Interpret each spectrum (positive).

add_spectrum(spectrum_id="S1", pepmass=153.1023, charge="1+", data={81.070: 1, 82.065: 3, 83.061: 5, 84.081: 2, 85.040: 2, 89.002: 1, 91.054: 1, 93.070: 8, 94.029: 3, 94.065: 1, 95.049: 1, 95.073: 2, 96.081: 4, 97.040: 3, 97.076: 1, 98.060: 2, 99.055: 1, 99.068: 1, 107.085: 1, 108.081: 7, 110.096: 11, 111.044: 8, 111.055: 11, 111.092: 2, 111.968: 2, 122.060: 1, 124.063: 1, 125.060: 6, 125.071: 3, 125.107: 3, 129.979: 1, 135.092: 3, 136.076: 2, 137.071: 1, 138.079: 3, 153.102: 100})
The ion is C8H13N2O+. Observed at 130 s.
Peaks: 81.070 = C6H9+ (loss of C2H4N2O); 82.065 = C5H8N+ (loss of C3H5NO); 83.061 = C4H7N2+ (loss of C4H6O); 84.081 = C5H10N+ (loss of C3H3NO); 85.040 = C3H5N2O+ (loss of C5H8); 91.054 = C7H7+ (loss of CH6N2O); 93.070 = C7H9+ (loss of CH4N2O); 94.029 = C5H4NO+ (loss of C3H9N); 94.065 = C6H8N+ (loss of C2H5NO); 95.049 = C6H7O+ (loss of C2H6N2); 96.081 = C6H10N+ (loss of C2H3NO); 97.040 = C4H5N2O+ (loss of C4H8); 97.076 = C5H9N2+ (loss of C3H4O); 98.060 = C5H8NO+ (loss of C3H5N); 99.055 = C4H7N2O+ (loss of C4H6); 108.081 = C7H10N+ (loss of CH3NO); 110.096 = C7H12N+ (loss of HNCO); 111.055 = C5H7N2O+ (loss of C3H6); 111.092 = C6H11N2+ (loss of C2H2O); 122.060 = C7H8NO+ (loss of CH5N); 124.063 = C6H8N2O+•; 125.071 = C6H9N2O+ (loss of C2H4); 125.107 = C7H13N2+ (loss of CO); 135.092 = C8H11N2+ (loss of H2O); 136.076 = C8H10NO+ (loss of NH3); 137.071 = C7H9N2O+ (loss of CH4); 138.079 = C7H10N2O+•; 153.102 = C8H13N2O+ precursor

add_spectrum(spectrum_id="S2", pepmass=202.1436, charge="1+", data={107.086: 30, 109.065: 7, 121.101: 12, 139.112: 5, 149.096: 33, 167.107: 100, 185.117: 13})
Ion C10H20NO3+, likely [M+NH4]+ of C10H16O3; structure open. Likely class: Lactones. Observed at 132 s.
Possible structures for C10H16O3 [M+NH4]+ (probability): CC(=O)CCCCC1CCC(=O)O1 (in silico): 0.17; CC(=O)CCC1CC(=O)OC1(C)C: 0.03; 6,6-dimethyl-5-(2-oxopropyl)oxan-2-one, CC(=O)CC1CCC(=O)OC1(C)C: 0.03; other: 0.77
Peaks: 107.086 = C8H11+ (loss of C2H9NO3); 109.065 = C7H9O+ (loss of C3H11NO2); 121.101 = C9H13+ (loss of CH7NO3); 139.112 = C9H15O+ (loss of CH5NO2); 149.096 = C10H13O+ (loss of 2 H2O + NH3); 167.107 = C10H15O2+ (loss of H2O + NH3); 185.117 = C10H17O3+ (loss of NH3)

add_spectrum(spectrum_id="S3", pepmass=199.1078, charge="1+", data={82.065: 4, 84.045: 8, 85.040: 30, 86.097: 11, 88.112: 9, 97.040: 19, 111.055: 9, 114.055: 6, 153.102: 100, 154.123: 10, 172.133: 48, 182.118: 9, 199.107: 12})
Ion C9H15N2O3+, likely [M+H]+ of C9H14N2O3; structure open. Likely class: Carboxylic acids and derivatives. Observed at 132 s.
Possible structures for C9H14N2O3 [M+H]+ (probability): 2-[(2-isocyanoacetyl)amino]-4-methylpentanoic acid, [C-]#[N+]CC(=O)NC(CC(C)C)C(=O)O: 0.25; 4-methyl-2-(2-oxo-1H-imidazol-3-yl)pentanoic acid, CC(C)CC(C(=O)O)n1cc[nH]c1=O: 0.07; other: 0.68
Peaks: 82.065 = C5H8N+; 84.045 = C4H6NO+; 85.040 = C3H5N2O+; 86.097 = C5H12N+; 97.040 = C4H5N2O+; 111.055 = C5H7N2O+ (loss of C4H8O2); 114.055 = C5H8NO2+ (loss of C4H7NO); 153.102 = C8H13N2O+ (loss of CH2O2); 199.107 = C9H15N2O3+ precursor

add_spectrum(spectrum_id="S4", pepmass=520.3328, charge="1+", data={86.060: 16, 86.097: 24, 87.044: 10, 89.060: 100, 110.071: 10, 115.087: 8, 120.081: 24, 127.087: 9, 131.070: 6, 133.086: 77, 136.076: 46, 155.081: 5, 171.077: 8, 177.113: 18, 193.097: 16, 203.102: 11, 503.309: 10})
The ion is C22H50NO12+. Likely class: Organooxygen compounds. Observed at 133 s.
Peaks: 87.044 = C4H7O2+; 89.060 = C4H9O2+; 131.070 = C6H11O3+; 133.086 = C6H13O3+; 177.113 = C8H17O4+

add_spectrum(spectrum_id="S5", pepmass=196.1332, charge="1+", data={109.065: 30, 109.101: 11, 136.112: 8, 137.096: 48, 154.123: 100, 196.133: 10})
The ion is C11H18NO2+. Observed at 134 s.
Peaks: 109.065 = C7H9O+ (loss of C4H9NO); 109.101 = C8H13+ (loss of C3H5NO2); 136.112 = C9H14N+ (loss of C2H4O2); 137.096 = C9H13O+ (loss of C2H5NO); 154.123 = C9H16NO+ (loss of C2H2O); 196.133 = C11H18NO2+ precursor

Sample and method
Source: Homo sapiens
Acquired on: Q Exactive
Extract: methanol-water (1:1)
Clinical group: no disease reported
Material: tooth powder
Method: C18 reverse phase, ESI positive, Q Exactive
Project: phase2 1000 teeth
Keywords: Teeth, Stains
Accession: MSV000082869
